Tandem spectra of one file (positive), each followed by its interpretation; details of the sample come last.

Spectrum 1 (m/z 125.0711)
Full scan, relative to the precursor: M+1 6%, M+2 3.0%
[70.066; 29 C4H8N+ loss of C2HNO / 83.061; 45 C4H7N2+ loss of C2H2O / 84.045; 617 C4H6NO+ loss of C2H3N / 96.069; 73 / 97.076; 45 C5H9N2+ loss of CO / 107.061; 34 C6H7N2+ loss of H2O / 110.084; 37 / 125.071; 1000 C6H9N2O+ precursor]
-> Composition C6H9N2O+; not identified further. Retention time: 1.2 min. Collision energy 57.

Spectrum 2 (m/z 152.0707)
[65.039; 46 C5H5+ loss of C3H5NO2 / 66.047; 20 / 67.042; 16 / 68.050; 11 C4H6N+ loss of C4H4O2 / 79.055; 16 C6H7+ loss of C2H3NO2 / 80.050; 17 C5H6N+ loss of C3H4O2 / 81.058; 21 / 92.050; 53 C6H6N+ loss of C2H4O2 / 93.058; 51 C6H7N+• / 94.065; 25 C6H8N+ loss of C2H2O2 / 95.013; 12 C5H3O2+ loss of C3H7N / 96.045; 28 C5H6NO+ loss of C3H4O / 96.069; 20 / 96.081; 14 C6H10N+ loss of C2O2 / 106.065; 13 C7H8N+ loss of CH2O2 / 108.044; 9 C6H6NO+ loss of C2H4O / 108.081; 14 C7H10N+ loss of CO2 / 109.053; 73 C6H7NO+• / 110.060; 204 C6H8NO+ loss of C2H2O / 122.060; 32 C7H8NO+ loss of CH2O / 123.068; 40 C7H9NO+• / 124.040; 9 C6H6NO2+ loss of C2H4 / 124.076; 174 C7H10NO+ loss of CO / 125.047; 30 C6H7NO2+• / 137.084; 30 / 138.055; 13 C7H8NO2+ loss of CH2 / 152.071; 1000 C8H10NO2+ precursor]
-> Composition C8H10NO2+; not identified further. Retention time: 1.2 min. Collision energy 57.
Candidates, with the chance of each: 0.20 methyl 1-methylpyridin-1-ium-3-carboxylate, COC(=O)c1ccc[n+](C)c1 as [M]+ | 0.05 methyl 6-methylpyridine-3-carboxylate, COC(=O)c1ccc(C)nc1 as [M+H]+ | 0.75 none of these

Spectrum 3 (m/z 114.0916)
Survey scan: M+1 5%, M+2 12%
[53.039; 10 C4H5+ loss of C2H7NO / 55.055; 33 C4H7+ loss of C2H5NO / 56.050; 11 C3H6N+ loss of C3H6O / 58.065; 10 C3H8N+ loss of C3H4O / 61.055; 10 / 68.050; 12 C4H6N+ loss of C2H6O / 69.070; 103 C5H9+ loss of CH3NO / 72.081; 23 C4H10N+ loss of C2H2O / 72.938; 58 / 79.055; 123 C6H7+ loss of H2O + NH3 / 86.061; 51 C4H8NO+ loss of C2H4 / 86.097; 14 C5H12N+ loss of CO / 90.948; 49 / 96.081; 83 C6H10N+ loss of H2O / 97.065; 20 C6H9O+ loss of NH3 / 108.958; 12 / 114.092; 1000 C6H12NO+ precursor]
-> Composition C6H12NO+; not identified further. Retention time: 1.2 min. Collision energy 57.

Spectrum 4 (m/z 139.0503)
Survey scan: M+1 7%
[66.034; 147 C4H4N+ loss of C2H3NO2 / 68.050; 54 C4H6N+ loss of C2HNO2 / 93.045; 614 C5H5N2+ loss of CH2O2 / 95.061; 251 C5H7N2+ loss of CO2 / 121.040; 1000 C6H5N2O+ loss of H2O / 139.050; 993 C6H7N2O2+ precursor]
-> Urocanic acid, C6H6N2O2, [M+H]+, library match (level 2). SMILES O=C(O)C=Cc1cnc[nH]1 Stereochemistry is not determined. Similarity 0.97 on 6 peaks. Retention time: 1.2 min. Collision energy 57.

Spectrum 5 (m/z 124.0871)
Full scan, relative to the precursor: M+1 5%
[66.034; 12 C4H4N+ loss of C2H6N2 / 83.061; 160 C4H7N2+ loss of C2H3N / 107.061; 18 C6H7N2+ loss of NH3 / 124.087; 1000 C6H10N3+ precursor]
-> Composition C6H10N3+; not identified further. Retention time: 1.2 min. Collision energy 57.

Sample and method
Instrument: Thermo Q Exactive HF hybrid Orbitrap
Preparation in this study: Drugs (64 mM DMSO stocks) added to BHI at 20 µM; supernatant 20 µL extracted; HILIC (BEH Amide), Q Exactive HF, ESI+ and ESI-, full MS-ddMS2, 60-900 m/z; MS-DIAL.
Run type: medium control
Material: bacterial growth medium
Medium: Brain Heart Infusion
This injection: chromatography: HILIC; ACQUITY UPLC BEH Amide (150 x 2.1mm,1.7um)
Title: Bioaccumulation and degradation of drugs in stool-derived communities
